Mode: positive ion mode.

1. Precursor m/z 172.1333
81.0701 52 C6H9+ (loss of C3H9NO2)
83.0857 48 C6H11+ (loss of C3H7NO2)
85.0649 20
88.0394 20
91.0543 36
93.0699 27
95.0856 68 C7H11+ (loss of C2H7NO2)
109.1012 999 C8H13+ (loss of CH5NO2)
111.0804 40
119.0856 84 C9H11+ (loss of 2 H2O + NH3)
137.0961 63 C9H13O+ (loss of H2O + NH3)
155.1067 183 C9H15O2+ (loss of NH3)
172.1333 30 C9H18NO2+ precursor
-> Ion C9H18NO2+, likely [M+NH4]+ of C9H14O2; structure open. Confidence 0.83. Retention time: 5.9 min.

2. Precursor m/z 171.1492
83.0857 116 C6H11+ (loss of C3H8N2O)
89.0710 753 C3H9N2O+ (loss of C6H10)
100.1121 29
142.1465 16
171.1492 999 C9H19N2O+ precursor
-> Ion C9H19N2O+, likely [M+H]+ of C9H18N2O; structure open. Confidence 0.94. Retention time: 5.6 min.
Structure candidates for C9H18N2O [M+H]+, most likely first: 8% 2-amino-N-cyclohexylpropanamide, CC(N)C(=O)NC1CCCCC1; 4% 2-(methylamino)-N-(1-methylcyclopentyl)acetamide, CNCC(=O)NC1(C)CCCC1; 4% 1-Cyclohexyl-3-ethylurea, CCNC(=O)NC1CCCCC1; 84% other

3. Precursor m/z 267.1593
83.0857 65 C6H11+ (loss of C9H12O4)
93.0700 61 C7H9+ (loss of C8H14O4)
107.0856 251 C8H11+ (loss of C7H12O4)
109.1013 71 C8H13+ (loss of C7H10O4)
119.0857 95 C9H11+ (loss of C6H12O4)
121.1013 172 C9H13+ (loss of C6H10O4)
133.1013 83
135.0806 81 C9H11O+ (loss of C6H12O3)
135.1169 59 C10H15+ (loss of C5H8O4)
147.0807 116 C10H11O+ (loss of C5H12O3)
161.0963 73 C11H13O+ (loss of C4H10O3)
165.0912 535 C10H13O2+ (loss of C5H10O2)
175.1484 335 C13H19+ (loss of C2H4O4)
177.1639 138 C13H21+ (loss of C2H2O4)
185.1327 81 C14H17+ (loss of CH6O4)
193.0861 106 C11H13O3+ (loss of C4H10O)
203.1433 999 C14H19O+ (loss of CH2O2 + H2O)
211.0966 65 C11H15O4+ (loss of C4H8)
221.1539 403 C14H21O2+ (loss of CH2O2)
231.1383 170 C15H19O2+ (loss of 2 H2O)
249.1488 518 C15H21O3+ (loss of H2O)
267.1595 227 C15H23O4+ precursor
-> Composition C15H23O4+; not identified further. Class: Prenol lipids. Confidence 1.00. Retention time: 6.0 min.

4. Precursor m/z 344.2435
89.0600 179
93.0700 157 C7H9+
146.1049 209
159.1175 202 C12H15+ (loss of C6H19NO5)
163.1120 267 C11H15O+ (loss of C7H19NO4)
164.1153 464
179.1068 194 C11H15O2+ (loss of C7H19NO3)
195.1381 280 C12H19O2+ (loss of C6H15NO3)
203.1072 210
217.1594 218 C15H21O+ (loss of C3H13NO4)
223.1331 209
224.1364 291
225.1126 242
235.1694 287 C15H23O2+ (loss of C3H11NO3)
241.1434 336 C13H21O4+ (loss of C5H13NO)
245.1540 310 C16H21O2+ (loss of C2H13NO3)
263.1647 485 C16H23O3+ (loss of C2H11NO2)
281.1751 999 C16H25O4+ (loss of C2H9NO)
284.1579 198
299.1856 156 C16H27O5+ (loss of C2H7N)
309.1654 168
344.2448 397 C18H34NO5+ precursor
-> Ion C18H34NO5+, likely [M+NH4]+ of C18H30O5; structure open. Confidence 0.91. Retention time: 6.3 min.

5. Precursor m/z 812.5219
81.0701 44 C6H9+
87.0442 173 C4H7O2+
89.0598 999 C4H9O2+
99.0806 121 C6H11O+
113.0962 50 C7H13O+
131.0704 52 C6H11O3+
133.0860 723
143.1069 59 C8H15O2+
175.0968 28
177.1123 162 C8H17O4+
195.1228 22
221.1387 30
231.1592 20
239.1491 26
-> Ion C36H78NO18+, likely [M+NH4]+ of C36H74O18; structure open. Class: Organooxygen compounds. Confidence 0.91. Retention time: 6.0 min.
Structure candidates for C36H74O18 [M+NH4]+, most likely first: 30% CCC(COCCOCCOCCOCCOCCO)(COCCOCCOCCOCCOCCO)COCCOCCOCCOCCOCCO; 5% CCC(COCCOCCOCCOCCO)(COCCOCCOCCOCCO)COCCOCCOCCOCCOCCOCCOCCO (in silico); 4% CCC(CO)(COCCOCCOCCOCCOCCOCCOCCO)COCCOCCOCCOCCOCCOCCOCCOCCO (in silico); 61% other

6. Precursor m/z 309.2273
99.0805 46 C6H11O+
101.0961 33
107.0856 67 C8H11+
109.0648 27
115.0755 67 C6H11O2+ (loss of C9H22O4)
117.0911 999 C6H13O2+ (loss of C9H20O4)
121.1012 29
131.0856 47 C10H11+ (loss of C5H22O6)
149.0962 69 C10H13O+ (loss of C5H20O5)
167.1070 57 C10H15O2+ (loss of C5H18O4)
175.1331 190 C9H19O3+ (loss of C6H14O3)
193.1435 38
233.1752 36
309.2253 67 C15H33O6+ precursor
-> Ion C15H33O6+, likely [M+H]+ of C15H32O6; structure open. Class: Organooxygen compounds. Confidence 0.97. Retention time: 5.6 min.
Structure candidates for C15H32O6 [M+H]+, most likely first: 20% PPG (5), CC(O)COC(C)COC(C)COC(C)COC(C)CO; 10% OCCCOCCCOCCCOCCCOCCCO; 8% CC(O)COCC(C)OC(C)COCC(C)OC(C)CO; 5% CC(O)COC(C)COCC(C)OCC(C)OCC(C)O; 3% CC(O)COCC(C)OCC(C)OCC(C)OCC(C)O (in silico); 54% other

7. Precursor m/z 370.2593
93.0700 77 C7H9+
123.1169 99 C9H15+
133.1012 107
155.0856 304 C12H11+
159.1170 89 C12H15+
173.1327 86 C13H17+ (loss of C7H19NO5)
183.1170 80 C14H15+ (loss of C6H21NO5)
197.1326 223 C15H17+ (loss of C5H19NO5)
201.1638 297 C15H21+ (loss of C5H15NO5)
211.1483 973
215.1433 158
239.1434 102 C17H19O+ (loss of C3H17NO4)
243.2109 84 C18H27+ (loss of C2H9NO5)
247.1696 151
253.1953 638 C19H25+ (loss of CH11NO5)
257.1538 260 C17H21O2+ (loss of C3H15NO3)
261.1488 198
271.2058 691 C19H27O+ (loss of CH9NO4)
289.2160 108 C19H29O2+ (loss of CH7NO3)
299.2007 337 C20H27O2+ (loss of H9NO3)
317.2114 999 C20H29O3+ (loss of 2 H2O + NH3)
335.2216 103 C20H31O4+ (loss of H2O + NH3)
-> Ion C20H36NO5+, likely [M+NH4]+ of C20H32O5; structure open. Confidence 0.96. Retention time: 6.4 min.

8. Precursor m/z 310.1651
101.0598 566 C5H9O2+
107.0855 155 C8H11+
109.1012 43 C8H13+
125.0961 43 C8H13O+ (loss of C8H11NO4)
135.0804 171 C9H11O+ (loss of C7H13NO4)
153.0910 999 C9H13O2+ (loss of C7H11NO3)
229.1226 43 C15H17O2+ (loss of CH7NO3)
247.1330 63 C15H19O3+ (loss of CH5NO2)
257.1173 40
275.1278 72 C16H19O4+ (loss of H2O + NH3)
293.1384 382 C16H21O5+ (loss of NH3)
-> Ion C16H24NO5+, likely [M+NH4]+ of C16H20O5; structure open. Confidence 0.99. Retention time: 6.3 min.
Structure candidates for C16H20O5 [M+NH4]+, most likely first: 39% CC1C2(C)C(=O)OCC2(C)C23CC4OC4(C)C12CC(=O)O3; 61% other

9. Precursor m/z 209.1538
81.0701 166 C6H9+ (loss of C7H12O2)
85.0650 212 C5H9O+ (loss of C8H12O)
93.0700 346 C7H9+ (loss of C6H12O2)
95.0856 192 C7H11+ (loss of C6H10O2)
99.0441 130 C5H7O2+ (loss of C8H14)
105.0700 486 C8H9+ (loss of C5H12O2)
107.0856 366 C8H11+ (loss of C5H10O2)
109.0649 132 C7H9O+ (loss of C6H12O)
109.1013 205 C8H13+ (loss of C5H8O2)
119.0856 999 C9H11+ (loss of C4H10O2)
121.1013 306 C9H13+ (loss of C4H8O2)
123.0805 279 C8H11O+ (loss of C5H10O)
125.0962 150 C8H13O+ (loss of C5H8O)
131.0856 535 C10H11+ (loss of C3H10O2)
133.1013 833
135.0806 122 C9H11O+ (loss of C4H10O)
149.0964 150 C10H13O+ (loss of C3H8O)
149.1327 311 C11H17+ (loss of C2H4O2)
151.1119 936 C10H15O+ (loss of C3H6O)
173.1327 463 C13H17+ (loss of 2 H2O)
191.1428 186 C13H19O+ (loss of H2O)
209.1529 203 C13H21O2+ precursor
-> Composition C13H21O2+; not identified further. Confidence 1.00. Retention time: 6.5 min.

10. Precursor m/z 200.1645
79.0544 78 C6H7+ (loss of C5H15NO2)
81.0701 999 C6H9+ (loss of C5H13NO2)
83.0493 29
83.0857 68 C6H11+ (loss of C5H11NO2)
85.0649 505 C5H9O+ (loss of C6H13NO)
91.0543 97 C7H7+ (loss of C4H15NO2)
93.0699 48 C7H9+ (loss of C4H13NO2)
95.0856 928 C7H11+ (loss of C4H11NO2)
97.0648 93 C6H9O+ (loss of C5H13NO)
99.0805 88 C6H11O+ (loss of C5H11NO)
105.0699 164 C8H9+ (loss of C3H13NO2)
107.0856 59 C8H11+ (loss of C3H11NO2)
119.0856 155 C9H11+ (loss of C2H11NO2)
121.1012 136 C9H13+ (loss of C2H9NO2)
123.1169 167 C9H15+ (loss of C2H7NO2)
128.9508 61
135.1169 32
137.1326 85 C10H17+ (loss of CH5NO2)
147.1169 598 C11H15+ (loss of 2 H2O + NH3)
165.1275 403 C11H17O+ (loss of H2O + NH3)
183.1381 203 C11H19O2+ (loss of NH3)
200.1645 89 C11H22NO2+ precursor
-> Composition C11H22NO2+; not identified further. Confidence 0.96. Retention time: 6.4 min.

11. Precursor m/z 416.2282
81.0701 67 C6H9+
107.0855 160 C8H11+
121.1012 31
123.1168 33
149.0962 48 C10H13O+
167.1068 519 C10H15O2+
209.1172 100 C12H17O3+
215.1794 36
225.1638 50 C17H21+ (loss of C3H13NO8)
243.1745 166 C17H23O+ (loss of C3H11NO7)
247.1694 46 C16H23O2+ (loss of C4H11NO6)
255.1229 43 C13H19O5+ (loss of C7H15NO3)
261.1850 119 C17H25O2+ (loss of C3H9NO6)
271.1693 454 C18H23O2+ (loss of C2H11NO6)
289.1799 977 C18H25O3+ (loss of C2H9NO5)
299.1646 29
307.1904 186 C18H27O4+ (loss of C2H7NO4)
317.1750 189 C19H25O4+ (loss of CH9NO4)
335.1855 999 C19H27O5+ (loss of CH7NO3)
353.1957 42 C19H29O6+ (loss of CH5NO2)
363.1802 87 C20H27O6+ (loss of 2 H2O + NH3)
381.1909 168 C20H29O7+ (loss of H2O + NH3)
-> Ion C20H34NO8+, likely [M+NH4]+ of C20H30O8; structure open. Confidence 1.00. Retention time: 6.2 min.

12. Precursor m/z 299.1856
93.0700 220 C7H9+
95.0856 108 C7H11+
107.0855 153 C8H11+ (loss of C8H16O5)
119.0855 141 C9H11+ (loss of C7H16O5)
121.1012 115 C9H13+ (loss of C7H14O5)
133.1013 132
139.0754 577 C8H11O2+ (loss of C8H16O3)
149.0962 211 C10H13O+ (loss of C6H14O4)
159.1170 170 C12H15+ (loss of C4H12O5)
161.0962 160 C11H13O+ (loss of C5H14O4)
177.1275 152 C12H17O+ (loss of C4H10O4)
179.1068 999 C11H15O2+ (loss of C5H12O3)
189.1638 207 C14H21+ (loss of C2H6O5)
195.1380 500 C12H19O2+ (loss of C4H8O3)
217.1589 753 C15H21O+ (loss of CH6O4)
223.1329 153 C13H19O3+ (loss of C3H8O2)
225.1123 482 C12H17O4+ (loss of C4H10O)
235.1695 649 C15H23O2+ (loss of CH2O2 + H2O)
241.1436 254 C13H21O4+ (loss of C3H6O)
245.1538 591 C16H21O2+ (loss of 3 H2O)
263.1644 736 C16H23O3+ (loss of 2 H2O)
281.1751 558 C16H25O4+ (loss of H2O)
-> Composition C16H27O5+; not identified further. Confidence 0.99. Retention time: 6.5 min.

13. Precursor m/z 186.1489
79.0544 45 C6H7+ (loss of C4H13NO2)
81.0700 60 C6H9+ (loss of C4H11NO2)
86.0601 26
91.0543 266 C7H7+ (loss of C3H13NO2)
93.0699 272 C7H9+ (loss of C3H11NO2)
95.0492 37
95.0855 800 C7H11+ (loss of C3H9NO2)
100.0757 52
107.0855 22 C8H11+ (loss of C2H9NO2)
109.0649 28
109.1012 858 C8H13+ (loss of C2H7NO2)
111.0805 32
112.0758 29
112.1121 67 C7H14N+ (loss of C3H6O2)
119.0856 552 C9H11+ (loss of CH9NO2)
124.1122 33 C8H14N+ (loss of C2H6O2)
134.0965 163
136.1122 98 C9H14N+ (loss of CH6O2)
137.0961 999 C9H13O+ (loss of CH7NO)
154.1227 353 C9H16NO+ (loss of CH4O)
169.1223 28
186.1489 963 C10H20NO2+ precursor
-> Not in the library, but it fragments like gabapentin (NCC1(CC(=O)O)CCCCC1) offset by +14.0157 = +CH2. 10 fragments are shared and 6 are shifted. That gives C10H19NO2 ([M+H]+). The link is tentative. Retention time: 5.9 min.

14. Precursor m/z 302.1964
93.0699 31
107.0855 56 C8H11+ (loss of C7H17NO5)
119.0855 37
121.1012 81 C9H13+ (loss of C6H15NO5)
135.0805 32
139.0754 56 C8H11O2+ (loss of C7H17NO3)
165.0911 200 C10H13O2+ (loss of C5H15NO3)
175.1482 119 C13H19+ (loss of C2H9NO5)
181.1223 137 C11H17O2+ (loss of C4H11NO3)
183.1016 33
193.0859 65
195.1379 49 C12H19O2+ (loss of C3H9NO3)
203.1431 554 C14H19O+ (loss of CH9NO4)
209.1173 60 C12H17O3+ (loss of C3H11NO2)
211.0965 177
221.1537 424 C14H21O2+ (loss of CH7NO3)
227.1278 81 C12H19O4+ (loss of C3H9NO)
231.1381 250 C15H19O2+ (loss of H9NO3)
241.1435 39
249.1486 651 C15H21O3+ (loss of 2 H2O + NH3)
267.1592 999 C15H23O4+ (loss of H2O + NH3)
285.1696 66 C15H25O5+ (loss of NH3)
-> Ion C15H28NO5+, likely [M+NH4]+ of C15H24O5; structure open. Confidence 0.99. Retention time: 5.7 min.

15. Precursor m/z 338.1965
85.0650 56 C5H9O+
87.0443 61 C4H7O2+
89.0598 56
99.0441 42 C5H7O2+
101.0598 999 C5H9O2+
109.1013 84 C8H13+
127.1118 186 C8H15O+
133.1012 41
135.0804 39
153.0912 61 C9H13O2+ (loss of C9H15NO3)
197.0546 44
229.1592 64 C16H21O+ (loss of C2H7NO4)
257.1544 145 C17H21O2+ (loss of CH7NO3)
275.1305 45
275.1643 112 C17H23O3+ (loss of CH5NO2)
293.1964 86
303.1231 53
303.1600 97 C18H23O4+ (loss of H2O + NH3)
315.1161 145
321.1340 92
321.1707 49 C18H25O5+ (loss of NH3)
338.2007 130
-> Composition C18H28NO5+; not identified further. Confidence 0.97. Retention time: 6.3 min.

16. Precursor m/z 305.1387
107.0855 20
137.0234 39 C7H5O3+ (loss of C10H16O2)
163.0754 23
177.0547 680 C10H9O3+ (loss of C7H12O2)
189.0547 94 C11H9O3+ (loss of C6H12O2)
203.0703 104 C12H11O3+ (loss of C5H10O2)
217.1226 47 C14H17O2+ (loss of C3H4O3)
259.1331 80 C16H19O3+ (loss of CH2O2)
305.1385 999 C17H21O5+ precursor
-> Composition C17H21O5+; not identified further. Class: Prenol lipids. Confidence 1.00. Retention time: 6.5 min.

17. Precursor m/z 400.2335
99.0441 168 C5H7O2+
135.0804 128 C9H11O+
205.1225 197 C13H17O2+ (loss of C7H17NO5)
255.1747 129 C18H23O+ (loss of C2H11NO6)
261.1489 132
275.1646 140 C17H23O3+ (loss of C3H11NO4)
279.1591 176 C16H23O4+ (loss of C4H11NO3)
283.1695 288 C19H23O2+ (loss of CH11NO5)
289.1439 145 C17H21O4+ (loss of C3H13NO3)
291.1228 130
293.1767 207
301.1799 488 C19H25O3+ (loss of CH9NO4)
307.1543 223 C17H23O5+ (loss of C3H11NO2)
309.1335 150
311.1644 205 C20H23O3+ (loss of H11NO4)
319.1905 480 C19H27O4+ (loss of CH7NO3)
325.1648 244 C17H25O6+ (loss of C3H9NO)
329.1750 446 C20H25O4+ (loss of H9NO3)
339.1804 212 C18H27O6+ (loss of C2H7NO)
347.1857 830 C20H27O5+ (loss of 2 H2O + NH3)
365.1963 999 C20H29O6+ (loss of H2O + NH3)
383.2074 297 C20H31O7+ (loss of NH3)
-> Ion C20H34NO7+, likely [M+NH4]+ of C20H30O7; structure open. Confidence 0.93. Retention time: 6.3 min.

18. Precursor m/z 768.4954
81.0701 43 C6H9+
87.0442 159 C4H7O2+
89.0598 999 C4H9O2+
99.0806 123 C6H11O+
113.0961 43 C7H13O+
131.0704 48 C6H11O3+
133.0860 710
143.1068 52 C8H15O2+
175.0966 20
177.1123 167 C8H17O4+
187.1331 23
195.1231 23
221.1384 32
231.1594 30
239.1490 25
-> Ion C34H74NO17+, likely [M+NH4]+ of C34H70O17; structure open. Class: Organooxygen compounds. Confidence 0.92. Retention time: 5.9 min.
Structure candidates for C34H70O17 [M+NH4]+, most likely first: 7% CCC(CO)(COCCOCCOCCOCCOCCOCCOCCO)COCCOCCOCCOCCOCCOCCOCCO (in silico); 4% CCC(COCCOCCOCCOCCO)(COCCOCCOCCOCCOCCO)COCCOCCOCCOCCOCCO (in silico); 89% other

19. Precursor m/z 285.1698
93.0700 283 C7H9+ (loss of C8H16O5)
95.0856 152 C7H11+ (loss of C8H14O5)
107.0855 139 C8H11+ (loss of C7H14O5)
119.0856 157 C9H11+ (loss of C6H14O5)
121.1012 401 C9H13+ (loss of C6H12O5)
139.0754 403 C8H11O2+ (loss of C7H14O3)
149.0962 143 C10H13O+ (loss of C5H12O4)
163.1118 179 C11H15O+ (loss of C4H10O4)
165.0911 495 C10H13O2+ (loss of C5H12O3)
175.1482 167 C13H19+ (loss of C2H6O5)
181.1224 999 C11H17O2+ (loss of C4H8O3)
183.1016 295 C10H15O3+ (loss of C5H10O2)
193.0860 143
195.1380 358 C12H19O2+ (loss of C3H6O3)
203.1432 859 C14H19O+ (loss of CH6O4)
209.1173 139 C12H17O3+ (loss of C3H8O2)
211.0966 526 C11H15O4+ (loss of C4H10O)
221.1538 640 C14H21O2+ (loss of CH2O2 + H2O)
227.1279 230 C12H19O4+ (loss of C3H6O)
231.1381 583 C15H19O2+ (loss of 3 H2O)
249.1487 719 C15H21O3+ (loss of 2 H2O)
267.1592 379 C15H23O4+ (loss of H2O)
-> Composition C15H25O5+; not identified further. Confidence 1.00. Retention time: 5.7 min.

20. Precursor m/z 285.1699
81.0701 174 C6H9+
93.0699 212 C7H9+ (loss of C8H16O5)
95.0855 202 C7H11+ (loss of C8H14O5)
107.0855 88 C8H11+ (loss of C7H14O5)
123.0804 189 C8H11O+ (loss of C7H14O4)
137.1325 999 C10H17+ (loss of C5H8O5)
139.0753 564 C8H11O2+ (loss of C7H14O3)
147.0805 151 C10H11O+ (loss of C5H14O4)
163.1118 145 C11H15O+ (loss of C4H10O4)
165.0911 779 C10H13O2+ (loss of C5H12O3)
175.1482 113 C13H19+ (loss of C2H6O5)
177.1274 88 C12H17O+ (loss of C3H8O4)
193.0860 443
195.1380 456 C12H19O2+ (loss of C3H6O3)
203.1431 293 C14H19O+ (loss of CH6O4)
211.0965 862 C11H15O4+ (loss of C4H10O)
221.1537 233 C14H21O2+ (loss of CH2O2 + H2O)
227.1278 457 C12H19O4+ (loss of C3H6O)
241.1435 202 C13H21O4+ (loss of C2H4O)
249.1486 208 C15H21O3+ (loss of 2 H2O)
267.1592 234 C15H23O4+ (loss of H2O)
285.1697 97 C15H25O5+ precursor
-> Composition C15H25O5+; not identified further. Confidence 1.00. Retention time: 6.2 min.

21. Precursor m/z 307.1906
83.0857 621 C6H11+
107.0856 549 C8H11+
109.1012 202 C8H13+ (loss of C10H14O4)
119.0856 155 C9H11+ (loss of C9H16O4)
121.1012 152 C9H13+ (loss of C9H14O4)
135.0805 284 C9H11O+ (loss of C9H16O3)
159.1170 392 C12H15+ (loss of C6H12O4)
161.1326 145 C12H17+ (loss of C6H10O4)
165.0912 192 C10H13O2+ (loss of C8H14O2)
173.1327 274 C13H17+ (loss of C5H10O4)
187.1118 295 C13H15O+ (loss of C5H12O3)
191.1070 142 C12H15O2+ (loss of C6H12O2)
205.0498 442
205.1225 999 C13H17O2+ (loss of C5H10O2)
219.1380 156 C14H19O2+ (loss of C4H8O2)
233.1175 362 C14H17O3+ (loss of C4H10O)
243.1745 257 C17H23O+ (loss of CH2O2 + H2O)
249.1100 242
261.1852 370 C17H25O2+ (loss of CH2O2)
271.1693 244 C18H23O2+ (loss of 2 H2O)
289.1410 256
289.1794 253 C18H25O3+ (loss of H2O)
-> Composition C18H27O4+; not identified further. Confidence 1.00. Retention time: 5.8 min.

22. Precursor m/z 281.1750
81.0701 122 C6H9+
95.0856 169 C7H11+ (loss of C9H14O4)
107.0856 171 C8H11+ (loss of C8H14O4)
109.1013 133 C8H13+ (loss of C8H12O4)
120.0890 158
121.1012 192 C9H13+ (loss of C7H12O4)
124.0838 143
133.1013 250
148.0839 126
149.0963 343 C10H13O+ (loss of C6H12O3)
159.1169 214 C12H15+ (loss of C4H10O4)
161.0963 196 C11H13O+ (loss of C5H12O3)
166.0946 254
179.1068 775 C11H15O2+ (loss of C5H10O2)
184.1052 208
189.1639 265 C14H21+ (loss of C2H4O4)
199.1483 135 C15H19+ (loss of CH6O4)
217.1589 999 C15H21O+ (loss of CH2O2 + H2O)
235.1694 548 C15H23O2+ (loss of CH2O2)
245.1539 591 C16H21O2+ (loss of 2 H2O)
263.1642 504 C16H23O3+ (loss of H2O)
281.1748 131 C16H25O4+ precursor
-> Composition C16H25O4+; not identified further. Confidence 1.00. Retention time: 6.4 min.

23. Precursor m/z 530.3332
87.0441 216 C4H7O2+
89.0598 615 C4H9O2+
99.0441 353 C5H7O2+
117.0548 203 C5H9O3+
133.0860 478
149.0961 292 C10H13O+
339.1965 202
355.2273 167
357.2067 236
385.2018 170
395.2581 274 C26H35O3+ (loss of CH13NO6)
397.2350 167
401.2326 241 C24H33O5+ (loss of C3H15NO4)
403.2122 235
413.2689 317 C26H37O4+ (loss of CH11NO5)
419.2430 280 C24H35O6+ (loss of C3H13NO3)
423.2542 305
431.2792 226 C26H39O5+ (loss of CH9NO4)
441.2636 666 C27H37O5+ (loss of H11NO4)
459.2748 999 C27H39O6+ (loss of H9NO3)
477.2854 869 C27H41O7+ (loss of 2 H2O + NH3)
495.2959 158 C27H43O8+ (loss of H2O + NH3)
-> Ion C27H48NO9+, likely [M+NH4]+ of C27H44O9; structure open. Confidence 0.93. Retention time: 6.4 min.

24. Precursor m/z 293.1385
81.0701 22
101.0598 345 C5H9O2+ (loss of C11H12O3)
105.0699 28
107.0856 309 C8H11+ (loss of C8H10O5)
109.1012 79 C8H13+ (loss of C8H8O5)
125.0962 85 C8H13O+ (loss of C8H8O4)
135.0805 315 C9H11O+ (loss of C7H10O4)
153.0911 999 C9H13O2+ (loss of C7H8O3)
159.1169 37
183.1170 24
187.1117 32
201.1273 35
205.1225 25
211.1120 24
215.1068 20
229.1225 72 C15H17O2+ (loss of CH2O2 + H2O)
233.1172 26
247.1329 65 C15H19O3+ (loss of CH2O2)
257.1173 44 C16H17O3+ (loss of 2 H2O)
275.1281 55 C16H19O4+ (loss of H2O)
293.1387 134 C16H21O5+ precursor
-> Composition C16H21O5+; not identified further. Confidence 1.00. Retention time: 6.2 min.

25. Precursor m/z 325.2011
83.0857 324 C6H11+
99.0805 134 C6H11O+
107.0856 299 C8H11+
121.1012 160 C9H13+
135.0805 167 C9H11O+ (loss of C9H18O4)
149.0962 173 C10H13O+ (loss of C8H16O4)
159.1169 220 C12H15+ (loss of C6H14O5)
163.1118 142 C11H15O+ (loss of C7H14O4)
165.0911 279 C10H13O2+ (loss of C8H16O3)
179.1067 160 C11H15O2+ (loss of C7H14O3)
187.1118 301
203.1432 378 C14H19O+ (loss of C4H10O4)
205.1224 999 C13H17O2+ (loss of C5H12O3)
217.1590 200 C15H21O+ (loss of C3H8O4)
221.1538 135 C14H21O2+ (loss of C4H8O3)
233.1174 522
245.1537 129 C16H21O2+ (loss of C2H8O3)
249.1487 246 C15H21O3+ (loss of C3H8O2)
251.1279 423 C14H19O4+ (loss of C4H10O)
261.1851 237 C17H25O2+ (loss of CH2O2 + H2O)
271.1694 140 C18H23O2+ (loss of 3 H2O)
289.1797 249 C18H25O3+ (loss of 2 H2O)
-> Composition C18H29O5+; not identified further. Confidence 0.99. Retention time: 5.7 min.

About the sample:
Source given for the study: environmental samples
MS platform: Q Exactive
Study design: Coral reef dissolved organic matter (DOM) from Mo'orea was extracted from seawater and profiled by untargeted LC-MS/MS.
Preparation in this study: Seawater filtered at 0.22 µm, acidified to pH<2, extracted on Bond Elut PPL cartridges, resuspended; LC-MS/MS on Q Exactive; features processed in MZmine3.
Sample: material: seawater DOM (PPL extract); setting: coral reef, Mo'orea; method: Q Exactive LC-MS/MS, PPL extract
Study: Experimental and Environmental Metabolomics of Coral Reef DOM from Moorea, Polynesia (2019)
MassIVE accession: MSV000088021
